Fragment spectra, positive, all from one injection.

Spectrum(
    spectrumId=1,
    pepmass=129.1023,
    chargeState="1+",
    data=[(129.1021, 100, "C6H13N2O+ (precursor)"), (70.0651, 59, "C4H8N+ loss of C2H5NO"), (112.0993, 29), (84.0443, 26, "C4H6NO+ loss of C2H7N"), (84.0807, 25, "C5H10N+ loss of CH3NO"), (83.0603, 21, "C4H7N2+ loss of C2H6O"), (112.0870, 19), (71.0491, 3, "C4H7O+ loss of C2H6N2")]
)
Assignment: The ion is C6H13N2O+. tR 0.3 min.

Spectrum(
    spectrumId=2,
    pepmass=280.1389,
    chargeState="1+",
    data=[(262.1283, 100, "C11H20NO6+ loss of H2O"), (216.1229, 37, "C10H18NO4+ loss of CH2O2 + H2O"), (244.1178, 35, "C11H18NO5+ loss of 2 H2O"), (118.0861, 18, "C5H12NO2+ loss of C6H10O5"), (130.0862, 14), (72.0808, 14, "C4H10N+"), (234.1335, 11, "C10H20NO5+ loss of CH2O2"), (263.1317, 8), (198.1125, 8, "C10H16NO3+ loss of CH6O4"), (127.0389, 6, "C6H7O3+ loss of C5H15NO4"), (280.1388, 6, "C11H22NO7+ (precursor)")]
)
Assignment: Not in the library, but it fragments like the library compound (CC(C)CC(NC(C=O)C(O)C(O)C(O)CO)C(=O)O) offset by -14.0157 = -CH2. 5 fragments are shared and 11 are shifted. Formula C11H21NO7, [M+H]+. The formula is firmer than the structure. tR 0.4 min.

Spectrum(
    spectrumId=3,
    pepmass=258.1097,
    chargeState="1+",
    data=[(104.1069, 100, "C5H14NO+ loss of C3H7O5P"), (130.0498, 44, "C5H8NO3+ loss of C3H13O3P"), (258.1094, 30, "C8H21NO6P+ (precursor)"), (84.0443, 14, "C4H6NO+ loss of C4H15O5P"), (97.0284, 9, "C5H5O2+ loss of C3H16NO4P"), (124.9997, 8, "C2H6O4P+ loss of C6H15NO2"), (127.0501, 8), (184.0734, 7, "C5H15NO4P+ loss of C3H6O2"), (86.0963, 6, "C5H12N+ loss of C3H9O6P"), (126.0661, 4)]
)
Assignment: The ion is C8H21NO6P+. Class: Glycerophospholipids. tR 0.4 min.

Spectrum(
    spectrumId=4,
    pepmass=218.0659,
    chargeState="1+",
    data=[(85.0283, 100, "C4H5O2+ loss of C4H7NO4"), (88.0392, 94, "C3H6NO2+ loss of C5H6O4"), (134.0446, 85, "C4H8NO4+ loss of C4H4O2"), (172.0602, 62, "C7H10NO4+ loss of CH2O2"), (142.0497, 58, "C6H8NO3+ loss of C2H4O3"), (218.0657, 32, "C8H12NO6+ (precursor)"), (160.0602, 28, "C6H10NO4+ loss of C2H2O2"), (114.0549, 22, "C5H8NO2+ loss of C3H4O4"), (96.0443, 18, "C5H6NO+ loss of C3H6O5"), (154.0497, 18, "C7H8NO3+ loss of CH2O2 + H2O"), (60.0446, 14, "C2H6NO+ loss of C6H6O5"), (126.0549, 9, "C6H8NO2+ loss of C2H4O4"), (84.0443, 7, "C4H6NO+ loss of C4H6O5"), (131.0338, 5, "C5H7O4+ loss of C3H5NO2"), (200.0552, 5, "C8H10NO5+ loss of H2O"), (124.0393, 4, "C6H6NO2+ loss of C2H6O4"), (106.0498, 4, "C3H8NO3+ loss of C5H4O3")]
)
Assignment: The ion is C8H12NO6+. Class: Carboxylic acids and derivatives. tR 0.4 min.

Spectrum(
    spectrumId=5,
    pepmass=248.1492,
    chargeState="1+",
    data=[(248.1490, 100, "C11H22NO5+ (precursor)"), (85.0284, 78, "C4H5O2+ loss of C7H17NO3"), (230.1384, 17, "C11H20NO4+ loss of H2O"), (189.0757, 15, "C8H13O5+ loss of C3H9N"), (188.0917, 14, "C8H14NO4+ loss of C3H8O"), (103.0389, 13, "C4H7O3+ loss of C7H15NO2"), (60.0810, 11, "C3H10N+ loss of C8H12O5"), (86.0963, 10, "C5H12N+ loss of C6H10O5"), (87.0440, 6, "C4H7O2+ loss of C7H15NO3"), (72.0808, 6, "C4H10N+ loss of C7H12O5"), (202.1074, 5, "C9H16NO4+ loss of C2H6O"), (145.0494, 4, "C6H9O4+ loss of C5H13NO"), (70.0651, 4, "C4H8N+ loss of C7H14O5"), (130.0498, 4, "C5H8NO3+ loss of C6H14O2"), (114.0549, 4, "C5H8NO2+ loss of C6H14O3"), (148.0605, 4, "C5H10NO4+ loss of C6H12O"), (144.1019, 3, "C7H14NO2+ loss of C4H8O3"), (230.1026, 3)]
)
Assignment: Level 3: CAR 4:0;O | C11H21NO5 | [M+H]+. Only the carbons, unsaturation and extra oxygens of the chain are known. tR 0.4 min.

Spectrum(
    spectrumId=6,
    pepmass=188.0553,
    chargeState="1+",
    data=[(142.0498, 100, "C6H8NO3+ loss of CH2O2"), (114.0549, 42, "C5H8NO2+ loss of C2H2O3"), (84.0443, 15, "C4H6NO+ loss of C3H4O4"), (170.0446, 6, "C7H8NO4+ loss of H2O"), (143.0533, 4), (130.0499, 4, "C5H8NO3+ loss of C2H2O2")]
)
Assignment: The ion is C7H10NO5+. Class: Carboxylic acids and derivatives. tR 0.4 min.
Ranked candidates for C7H9NO5 [M+H]+: Macpca, O=C(O)CC(=O)NC1(C(=O)O)CC1, p=0.22 | not listed, p=0.78

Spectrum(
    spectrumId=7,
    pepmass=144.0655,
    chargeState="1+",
    data=[(98.0600, 100, "C5H8NO+ loss of CH2O2"), (144.0654, 76, "C6H10NO3+ (precursor)"), (121.9661, 72), (122.0191, 42), (99.0440, 33, "C5H7O2+ loss of CH3NO"), (85.0284, 19, "C4H5O2+ loss of C2H5NO"), (70.0652, 15, "C4H8N+ loss of C2H2O3"), (71.0492, 12, "C4H7O+ loss of C2H3NO2"), (127.0389, 11, "C6H7O3+ loss of NH3"), (126.0549, 9, "C6H8NO2+ loss of H2O"), (98.0964, 9), (84.0443, 9, "C4H6NO+ loss of C2H4O2"), (69.0336, 8, "C4H5O+ loss of C2H5NO2"), (58.0654, 8, "C3H8N+ loss of C3H2O3"), (97.0648, 8), (97.0284, 6, "C5H5O2+ loss of CH5NO"), (62.9292, 6), (83.0491, 5, "C5H7O+ loss of CH3NO2")]
)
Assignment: The ion is C6H10NO3+. tR 0.4 min.

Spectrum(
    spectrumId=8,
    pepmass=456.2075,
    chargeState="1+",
    data=[(276.1440, 100, "C12H22NO6+ loss of C6H12O6"), (258.1334, 37, "C12H20NO5+ loss of C6H14O7"), (438.1967, 30, "C18H32NO11+ loss of H2O"), (230.1385, 25, "C11H20NO4+"), (132.1018, 19, "C6H14NO2+"), (86.0963, 14, "C5H12N+"), (210.1124, 11, "C11H16NO3+"), (85.0284, 11, "C4H5O2+"), (144.1019, 10, "C7H14NO2+"), (277.1472, 8), (88.0393, 8, "C3H6NO2+"), (127.0389, 7, "C6H7O3+"), (97.0284, 7, "C5H5O2+"), (248.1494, 6, "C11H22NO5+"), (212.1279, 6, "C11H18NO3+"), (439.2003, 5), (392.1921, 4, "C17H30NO9+ loss of CH2O2 + H2O"), (145.0492, 4, "C6H9O4+")]
)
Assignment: The ion is C18H34NO12+. tR 0.4 min.

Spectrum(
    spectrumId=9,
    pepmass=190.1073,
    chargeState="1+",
    data=[(144.1018, 100, "C7H14NO2+ loss of CH2O2"), (87.0440, 66, "C4H7O2+ loss of C4H9NO2"), (86.0964, 64, "C5H12N+ loss of C3H4O4"), (172.0967, 55, "C8H14NO3+ loss of H2O"), (115.0389, 49, "C5H7O3+ loss of C3H9NO"), (121.9661, 29), (154.0860, 28, "C8H12NO2+ loss of 2 H2O"), (162.0547, 24), (76.0393, 23, "C2H6NO2+ loss of C6H10O2"), (105.9629, 22), (69.0700, 18, "C5H9+ loss of C3H7NO4"), (57.0338, 15, "C3H5O+ loss of C5H11NO3"), (149.0235, 13), (70.0652, 13, "C4H8N+ loss of C4H8O4"), (86.0600, 11, "C4H8NO+ loss of C4H8O3"), (126.0547, 11, "C6H8NO2+ loss of C2H8O2"), (95.0491, 11, "C6H7O+ loss of C2H9NO3"), (125.0024, 10)]
)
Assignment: The ion is C8H16NO4+. tR 0.5 min.

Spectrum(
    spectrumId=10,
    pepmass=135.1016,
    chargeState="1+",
    data=[(81.0699, 100, "C6H9+ loss of 3 H2O"), (91.0542, 62), (107.0854, 32), (69.0699, 30, "C5H9+ loss of CH6O3"), (79.0542, 28), (107.0490, 20), (57.0338, 16, "C3H5O+ loss of C3H10O2"), (107.0601, 14), (99.0804, 13, "C6H11O+ loss of 2 H2O"), (122.0192, 11), (117.0908, 10, "C6H13O2+ loss of H2O"), (93.0700, 10), (55.0547, 10, "C4H7+ loss of C2H8O3"), (88.0394, 9), (113.9637, 6), (118.0649, 6), (71.0856, 6, "C5H11+ loss of CH2O2 + H2O"), (59.0494, 5, "C3H7O+ loss of C3H8O2")]
)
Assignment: Ion C6H15O3+, likely [M+H]+ of C6H14O3; structure open. tR 0.5 min.
Ranked candidates for C6H14O3 [M+H]+: Trimethylolpropane, CCC(CO)(CO)CO, p=0.21 | 1,2,6-Hexanetriol, OCCCCC(O)CO, p=0.11 | hexane-1,2,4-triol, CCC(O)CC(O)CO, p=0.08 | 2,3-dimethylbutane-1,2,4-triol, CC(CO)C(C)(O)CO, p=0.03 | not listed, p=0.57

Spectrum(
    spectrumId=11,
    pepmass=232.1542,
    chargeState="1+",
    data=[(85.0284, 100, "C4H5O2+ loss of C7H17NO2"), (232.1541, 72, "C11H22NO4+ (precursor)"), (173.0808, 28, "C8H13O4+ loss of C3H9N"), (60.0810, 12, "C3H10N+ loss of C8H12O4"), (126.0913, 11), (215.0885, 5)]
)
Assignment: CAR 4:0, C11H21NO4, [M+H]+ (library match). Belongs to acylcarnitine. tR 0.5 min.

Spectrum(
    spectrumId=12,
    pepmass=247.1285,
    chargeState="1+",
    data=[(112.0756, 100, "C6H10NO+ loss of C4H9NO4"), (124.0869, 96), (118.0862, 90, "C5H12NO2+ loss of C5H7NO3"), (72.0808, 72, "C4H10N+ loss of C6H9NO5"), (169.0857, 57, "C9H13O3+ loss of CH6N2O2"), (84.0444, 29, "C4H6NO+ loss of C6H13NO4"), (247.1299, 26, "C10H19N2O5+ (precursor)"), (184.0969, 26, "C9H14NO3+ loss of CH5NO2"), (130.0499, 21, "C5H8NO3+ loss of C5H11NO2"), (212.0916, 20, "C10H14NO4+ loss of H2O + NH3"), (230.1020, 19, "C10H16NO5+ loss of NH3"), (69.0700, 16, "C5H9+ loss of C5H10N2O5"), (229.1188, 16, "C10H17N2O4+ loss of H2O"), (186.1122, 13, "C9H16NO3+ loss of CH3NO2"), (166.0863, 13, "C9H12NO2+ loss of CH7NO3"), (86.0964, 13, "C5H12N+ loss of C5H7NO5"), (204.1232, 12, "C9H18NO4+ loss of HNCO"), (138.0549, 11, "C7H8NO2+ loss of C3H11NO3")]
)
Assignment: Ion C10H19N2O5+, likely [M+H]+ of C10H18N2O5; structure open. Class: Carboxylic acids and derivatives. tR 0.5 min.
Ranked candidates for C10H18N2O5 [M+H]+: gamma-glutamylvaline, CC(C)C(NC(=O)CCC(N)C(=O)O)C(=O)O, p=0.10 | not listed, p=0.90

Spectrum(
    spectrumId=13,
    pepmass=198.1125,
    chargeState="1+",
    data=[(198.1122, 100, "C10H16NO3+ (precursor)"), (100.0756, 18), (125.0024, 18), (174.9850, 11), (158.0026, 10), (176.0131, 10), (151.0753, 10, "C9H11O2+ loss of CH5NO"), (181.0850, 9, "C10H13O3+ loss of NH3"), (135.0805, 7, "C9H11O+ loss of CH5NO2"), (95.0490, 7, "C6H7O+ loss of C4H9NO2"), (139.0752, 7, "C8H11O2+ loss of C2H5NO"), (181.1098, 7, "C10H15NO2+•"), (99.0440, 6, "C5H7O2+ loss of C5H9NO"), (109.0647, 5, "C7H9O+ loss of C3H7NO2"), (93.0698, 5, "C7H9+ loss of C3H7NO3"), (106.9918, 5), (152.0703, 4, "C8H10NO2+ loss of C2H6O"), (137.0598, 4, "C8H9O2+ loss of C2H7NO")]
)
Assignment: The ion is C10H16NO3+. tR 0.6 min.

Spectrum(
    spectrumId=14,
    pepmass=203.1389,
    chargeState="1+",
    data=[(132.1019, 100, "C6H14NO2+ loss of C3H5NO"), (111.0440, 76, "C6H7O2+ loss of C3H12N2O"), (129.0546, 67, "C6H9O3+ loss of C3H10N2"), (101.0597, 62, "C5H9O2+ loss of C4H10N2O"), (86.0964, 58, "C5H12N+ loss of C4H7NO3"), (99.0440, 26, "C5H7O2+ loss of C4H12N2O"), (147.0651, 25), (83.0491, 21, "C5H7O+ loss of C4H12N2O2"), (86.0600, 19, "C4H8NO+ loss of C5H11NO2"), (156.1382, 18), (157.1326, 17, "C8H17N2O+ loss of CH2O2"), (57.0338, 16, "C3H5O+ loss of C6H14N2O2"), (60.0446, 16, "C2H6NO+ loss of C7H13NO2"), (55.0545, 14, "C4H7+ loss of C5H12N2O3"), (125.0597, 12, "C7H9O2+ loss of C2H10N2O"), (167.0697, 12), (203.1404, 12, "C9H19N2O3+ (precursor)"), (185.0802, 12)]
)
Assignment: Ion C9H19N2O3+, likely [M+H]+ of C9H18N2O3; structure open. Class: Carboxylic acids and derivatives. tR 0.6 min.

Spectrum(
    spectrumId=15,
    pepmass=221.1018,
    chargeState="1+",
    data=[(101.0597, 100, "C5H9O2+ loss of C4H8O4"), (129.0545, 81, "C6H9O3+ loss of C3H8O3"), (203.0912, 80, "C9H15O5+ loss of H2O"), (111.0440, 71, "C6H7O2+ loss of C3H10O4"), (147.0651, 43, "C6H11O4+ loss of C3H6O2"), (181.0841, 24), (174.9847, 22), (83.0491, 20, "C5H7O+ loss of C4H10O5"), (198.0015, 19), (55.0545, 16, "C4H7+ loss of C5H10O6"), (157.9736, 12), (123.0804, 9, "C8H11O+ loss of CH6O5"), (139.9631, 8), (179.0693, 8), (87.0440, 8, "C4H7O2+ loss of C5H10O4"), (161.0962, 8), (91.0541, 7, "C7H7+ loss of C2H10O6"), (95.0856, 7, "C7H11+ loss of C2H6O6")]
)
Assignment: Ion C9H17O6+, likely [M+H]+ of C9H16O6; structure open. tR 0.9 min.
Ranked candidates for C9H16O6 [M+H]+: 6-(2,3-dihydroxypropoxy)-6-oxohexanoic acid, O=C(O)CCCCC(=O)OCC(O)CO, p=0.16 | 6-(1,3-dihydroxypropan-2-yloxy)-6-oxohexanoic acid, O=C(O)CCCCC(=O)OC(CO)CO, p=0.04 | not listed, p=0.80

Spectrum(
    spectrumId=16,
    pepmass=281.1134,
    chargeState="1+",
    data=[(166.0862, 100, "C9H12NO2+ loss of C4H5NO3"), (120.0807, 92, "C8H10N+ loss of C5H7NO5"), (235.1078, 40, "C12H15N2O3+ loss of CH2O2"), (88.0392, 36, "C3H6NO2+ loss of C10H11NO3"), (200.0705, 35, "C12H10NO2+ loss of CH7NO3"), (175.0864, 28, "C10H11N2O+ loss of C3H6O4"), (87.0440, 28), (246.0759, 25, "C13H12NO4+ loss of H2O + NH3"), (221.0940, 17), (263.1055, 12), (86.0600, 11), (99.0443, 9), (234.9530, 9), (89.0596, 8), (70.0288, 8, "C3H4NO+"), (81.0698, 7), (217.0968, 7, "C12H13N2O2+ loss of CH2O2 + H2O"), (257.9670, 6)]
)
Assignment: Tentative: Asp-Phe (C13H16N2O5, [M+H]+), OC(=O)C(Cc1ccccc1)NC(=O)C(N)CC(=O)O, or a close isomer. (Organic acids and derivatives / Carboxylic acids and derivatives). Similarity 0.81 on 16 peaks. tR 0.9 min.

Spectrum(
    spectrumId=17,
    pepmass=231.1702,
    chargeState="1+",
    data=[(72.0808, 100, "C4H10N+ loss of C7H13NO3"), (231.1694, 8, "C11H23N2O3+ (precursor)"), (132.1018, 6, "C6H14NO2+ loss of C5H9NO"), (86.0964, 5, "C5H12N+ loss of C6H11NO3"), (55.0545, 4, "C4H7+ loss of C7H16N2O3")]
)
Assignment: Ion C11H23N2O3+, likely [M+H]+ of C11H22N2O3; structure open. Class: Carboxylic acids and derivatives. tR 0.9 min.
Ranked candidates for C11H22N2O3 [M+H]+: Valylleucine, CC(C)CC(NC(=O)C(N)C(C)C)C(=O)O, p=0.08 | ValylIsoleucine, CCC(C)C(NC(=O)C(N)C(C)C)C(=O)O, p=0.05 | not listed, p=0.87

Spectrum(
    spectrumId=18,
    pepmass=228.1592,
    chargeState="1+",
    data=[(100.1120, 100, "C6H14N+ loss of C6H8O3"), (209.1654, 25), (101.1153, 12), (123.0804, 9, "C8H11O+ loss of C4H11NO2"), (116.0705, 7, "C5H10NO2+ loss of C7H12O"), (163.9400, 7), (210.1686, 7), (165.0909, 7, "C10H13O2+ loss of C2H9NO"), (181.9505, 6), (83.0855, 5, "C6H11+ loss of C6H11NO3")]
)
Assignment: The ion is C12H22NO3+. tR 1.1 min.

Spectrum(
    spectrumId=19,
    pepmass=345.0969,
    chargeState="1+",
    data=[(193.0495, 100, "C10H9O4+ loss of C8H8O3"), (87.0440, 75, "C4H7O2+"), (123.0440, 51, "C7H7O2+"), (165.0546, 42, "C9H9O3+ loss of C9H8O4"), (89.0596, 35, "C4H9O2+"), (175.0965, 33), (133.0859, 22), (163.0390, 21, "C9H7O3+ loss of C9H10O4"), (263.1493, 19), (283.1755, 18), (147.0439, 18, "C9H7O2+ loss of C9H10O5"), (181.0493, 18, "C9H9O4+ loss of C9H8O3"), (327.0867, 16, "C18H15O6+ loss of H2O"), (182.0529, 14), (177.0541, 13, "C10H9O3+ loss of C8H8O4"), (163.0754, 13, "C10H11O2+ loss of C8H6O5"), (313.1061, 12), (164.0786, 12)]
)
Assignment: Ion C18H17O7+, likely [M+H]+ of C18H16O7; structure open. tR 1.4 min.

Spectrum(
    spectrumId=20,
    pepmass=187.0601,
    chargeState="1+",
    data=[(155.0337, 100, "C7H7O4+ loss of CH4O"), (123.0803, 44), (127.0389, 32, "C6H7O3+ loss of C2H4O2"), (151.0752, 28), (81.0698, 22, "C6H9+ loss of C2H2O5"), (141.0909, 20), (169.0859, 20), (141.0545, 18, "C7H9O3+ loss of CH2O2"), (95.0854, 15), (88.0215, 13), (109.0647, 12, "C7H9O+ loss of CH2O4"), (85.0284, 11, "C4H5O2+ loss of C4H6O3"), (127.0751, 10), (67.0543, 10, "C5H7+ loss of C3H4O5"), (187.0597, 9, "C8H11O5+ (precursor)"), (111.0440, 9, "C6H7O2+ loss of C2H4O3"), (99.0803, 8, "C6H11O+ loss of C2O4"), (142.1226, 8)]
)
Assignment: Ion C8H11O5+, likely [M+H]+ of C8H10O5; structure open. tR 1.5 min.
Ranked candidates for C8H10O5 [M+H]+: methyl 2-(3-methoxy-5-oxo-2H-furan-2-yl)acetate, COC(=O)CC1OC(=O)C=C1OC, p=0.18 | not listed, p=0.82

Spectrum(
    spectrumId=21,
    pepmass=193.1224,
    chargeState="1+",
    data=[(135.0804, 100, "C9H11O+ loss of C3H6O"), (179.0338, 82), (59.0494, 51, "C3H7O+ loss of C9H10O"), (161.0595, 36), (133.1011, 32, "C10H13+ loss of C2H4O2"), (193.1225, 27, "C12H17O2+ (precursor)"), (133.0648, 26, "C9H9O+ loss of C3H8O"), (91.0542, 25, "C7H7+ loss of C5H10O2"), (93.0698, 20, "C7H9+ loss of C5H8O2"), (105.0699, 20, "C8H9+ loss of C4H8O2"), (175.1114, 20, "C12H15O+ loss of H2O"), (76.0393, 20), (169.9732, 14), (135.0440, 14, "C8H7O2+ loss of C4H10"), (107.0855, 12, "C8H11+ loss of C4H6O2"), (170.9727, 11), (111.9683, 10), (151.1116, 10, "C10H15O+ loss of C2H2O")]
)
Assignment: The ion is C12H17O2+. tR 2.2 min.

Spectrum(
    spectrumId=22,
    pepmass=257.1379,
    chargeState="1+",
    data=[(137.0596, 100, "C8H9O2+ loss of C5H12O3"), (133.0648, 67, "C9H9O+ loss of C4H12O4"), (165.0909, 48, "C10H13O2+ loss of C3H8O3"), (196.1120, 25), (257.1344, 18), (183.1016, 13, "C10H15O3+ loss of C3H6O2"), (105.0698, 11, "C8H9+ loss of C5H12O5"), (99.0440, 11, "C5H7O2+ loss of C8H14O3"), (140.0681, 10), (239.1263, 8), (57.0338, 8, "C3H5O+"), (163.0751, 7, "C10H11O2+ loss of C3H10O3"), (234.9520, 6), (181.0856, 6, "C10H13O3+ loss of C3H8O2"), (221.1171, 6, "C13H17O3+ loss of 2 H2O"), (75.0441, 5, "C3H7O2+ loss of C10H14O3"), (175.0752, 5, "C11H11O2+ loss of C2H10O3"), (138.0631, 5)]
)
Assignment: Ion C13H21O5+, likely [M+H]+ of C13H20O5; structure open. tR 2.4 min.
Ranked candidates for C13H20O5 [M+H]+: 2-[4-(3-Hydroxypropyl)-2-methoxyphenoxy]-1,3-propanediol, COc1cc(CCCO)ccc1OC(CO)CO, p=0.17 | not listed, p=0.83

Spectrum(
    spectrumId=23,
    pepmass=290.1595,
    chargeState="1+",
    data=[(230.1385, 100, "C11H20NO4+ loss of C2H4O2"), (290.1602, 51, "C13H24NO6+ (precursor)"), (139.0389, 35, "C7H7O3+ loss of C6H17NO3"), (184.1332, 26, "C10H18NO2+ loss of C3H6O4"), (123.0439, 20, "C7H7O2+ loss of C6H17NO4"), (212.1276, 12, "C11H18NO3+ loss of C2H6O3"), (267.0341, 11), (130.0499, 8, "C5H8NO3+ loss of C8H16O3"), (244.1543, 8, "C12H22NO4+ loss of CH2O2"), (249.0243, 7), (231.1418, 7), (165.0547, 7), (109.1011, 6, "C8H13+ loss of C5H11NO6"), (76.0392, 6, "C2H6NO2+"), (147.0443, 5, "C9H7O2+ loss of C4H17NO4"), (249.0722, 4)]
)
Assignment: Ion C13H24NO6+, likely [M+H]+ of C13H23NO6; structure open. Class: Carboxylic acids and derivatives. tR 2.4 min.

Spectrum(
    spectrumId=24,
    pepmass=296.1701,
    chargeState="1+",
    data=[(103.0389, 100, "C4H7O3+ loss of C8H19NO4"), (89.0596, 93, "C4H9O2+"), (133.0858, 47, "C6H13O3+ loss of C6H13NO4"), (87.0440, 37, "C4H7O2+"), (131.0702, 33, "C6H11O3+ loss of C6H15NO4"), (279.1440, 32, "C12H23O7+ loss of NH3"), (296.1743, 22), (269.1593, 18, "C11H25O7+ loss of HCN"), (177.1121, 17, "C8H17O4+ loss of C4H9NO3"), (147.0652, 16, "C6H11O4+ loss of C6H15NO3"), (175.0965, 15, "C8H15O4+ loss of C4H11NO3"), (191.0913, 14, "C8H15O5+ loss of C4H11NO2"), (239.1486, 14, "C10H23O6+ loss of C2H3NO"), (59.0494, 12, "C3H7O+"), (103.0753, 9, "C5H11O2+ loss of C7H15NO5"), (163.0966, 8, "C7H15O4+ loss of C5H11NO3"), (239.1248, 7), (251.1484, 7, "C11H23O6+ loss of CH3NO")]
)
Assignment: Ion C12H26NO7+, likely [M+NH4]+ of C12H22O7; structure open. tR 2.4 min.
Ranked candidates for C12H22O7 [M+NH4]+: 1,4,7,10,13,16-hexaoxacyclooctadecan-2-one, O=C1COCCOCCOCCOCCOCCO1, p=0.49 | not listed, p=0.51

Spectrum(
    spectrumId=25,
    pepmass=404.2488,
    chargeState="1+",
    data=[(87.0440, 100, "C4H7O2+"), (89.0596, 19, "C4H9O2+"), (131.0702, 17, "C6H11O3+"), (133.0858, 12, "C6H13O3+"), (175.0965, 12, "C8H15O4+"), (113.0596, 11, "C6H9O2+"), (351.2007, 11, "C16H31O8+ loss of 2 H2O + NH3"), (123.1166, 8, "C9H15+"), (207.1381, 7, "C13H19O2+ loss of C3H19NO8"), (85.0284, 5, "C4H5O2+"), (157.0856, 5, "C8H13O3+"), (95.0490, 5, "C6H7O+"), (73.0283, 4, "C3H5O2+")]
)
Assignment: The ion is C16H38NO10+. Another ion of the same compound would help confirm this. tR 2.5 min.

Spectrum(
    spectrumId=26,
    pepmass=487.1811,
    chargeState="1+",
    data=[(209.0807, 100, "C11H13O4+"), (127.0389, 72, "C6H7O3+"), (181.0858, 64, "C10H13O3+"), (289.1069, 58, "C16H17O5+ loss of C6H14O7"), (145.0495, 51, "C6H9O4+"), (85.0284, 42, "C4H5O2+"), (265.1068, 40, "C14H17O5+"), (307.1176, 38, "C16H19O6+ loss of C6H12O6"), (103.0390, 37, "C4H7O3+"), (247.0977, 37), (223.0965, 33, "C12H15O4+"), (261.1121, 27, "C15H17O4+"), (211.0962, 19, "C11H15O4+"), (325.1281, 18, "C16H21O7+ loss of C6H10O5"), (335.0948, 17), (81.0335, 17, "C5H5O+"), (109.0284, 17, "C6H5O2+"), (193.0859, 16, "C11H13O3+")]
)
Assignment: The ion is C22H31O12+. tR 2.6 min.

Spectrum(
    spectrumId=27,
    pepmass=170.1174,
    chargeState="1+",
    data=[(125.0959, 100, "C8H13O+ loss of CH3NO"), (170.1172, 99, "C9H16NO2+ (precursor)"), (97.1011, 91, "C7H13+ loss of C2H3NO2"), (107.0854, 91, "C8H11+ loss of CH5NO2"), (83.0854, 58, "C6H11+ loss of C3H5NO2"), (124.1120, 52, "C8H14N+ loss of CH2O2"), (135.0803, 48, "C9H11O+ loss of H2O + NH3"), (142.1225, 45, "C8H16NO+ loss of CO"), (148.0183, 30), (153.0908, 28, "C9H13O2+ loss of NH3"), (79.0542, 28, "C6H7+ loss of C3H9NO2"), (67.0543, 24, "C5H7+ loss of C4H9NO2"), (55.0545, 23, "C4H7+ loss of C5H9NO2"), (93.0698, 19, "C7H9+ loss of C2H7NO2"), (89.0708, 16), (81.0698, 14, "C6H9+ loss of C3H7NO2"), (109.1010, 12, "C8H13+ loss of CH3NO2"), (130.0078, 12)]
)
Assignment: The ion is C9H16NO2+. tR 2.7 min.

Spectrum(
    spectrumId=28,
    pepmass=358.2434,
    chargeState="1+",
    data=[(89.0597, 100, "C4H9O2+"), (133.0859, 60, "C6H13O3+"), (283.1750, 38, "C12H27O7+ loss of C3H9NO"), (341.2167, 34, "C15H33O8+ loss of NH3"), (177.1121, 21, "C8H17O4+ loss of C7H19NO4"), (59.0494, 6, "C3H7O+"), (87.0441, 5, "C4H7O2+"), (239.1488, 4, "C10H23O6+ loss of C5H13NO2")]
)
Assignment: Ion C15H36NO8+, likely [M+NH4]+ of C15H32O8; structure open. Class: Organooxygen compounds. tR 2.8 min.
Ranked candidates for C15H32O8 [M+NH4]+: COCCOCCOCCOCCOCCOCCOCCO, p=0.30 | OCCCOCCOCCOCCOCCOCCOCCO, p=0.19 | CC(O)COCCOCCOCCOCCOCCOCCO, p=0.17 | CC(CO)OCCOCCOCCOCCOCCOCCO (in silico), p=0.03 | not listed, p=0.31

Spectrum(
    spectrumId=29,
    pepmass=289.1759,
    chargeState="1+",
    data=[(154.1225, 100, "C9H16NO+ loss of C4H9NO4"), (246.1698, 49, "C12H24NO4+ loss of HNCO"), (228.1593, 18, "C12H22NO3+ loss of CH3NO2"), (271.1653, 14, "C13H23N2O4+ loss of H2O"), (109.1012, 13, "C8H13+ loss of C5H12N2O5"), (137.0960, 12, "C9H13O+ loss of C4H12N2O4"), (172.1331, 9, "C9H18NO2+ loss of C4H7NO3"), (229.1433, 8, "C12H21O4+ loss of CH4N2O"), (56.0498, 8, "C3H6N+"), (155.1259, 5), (197.1286, 5, "C10H17N2O2+ loss of C3H8O3"), (69.0700, 5, "C5H9+"), (127.0755, 4, "C7H11O2+ loss of C6H14N2O3"), (247.1732, 4)]
)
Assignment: Ion C13H25N2O5+, likely [M+H]+ of C13H24N2O5; structure open. tR 2.8 min.

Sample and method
Source given for the study: built environment
Acquired on: Q Exactive
Preparation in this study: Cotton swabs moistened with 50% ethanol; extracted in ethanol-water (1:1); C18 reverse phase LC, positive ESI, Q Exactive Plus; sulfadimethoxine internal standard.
Surface location: microwave handle
Extract: 50% ethanol
Setting: office building
Method: C18 positive ESI Q Exactive Plus
Material: metal surface swab
Dataset: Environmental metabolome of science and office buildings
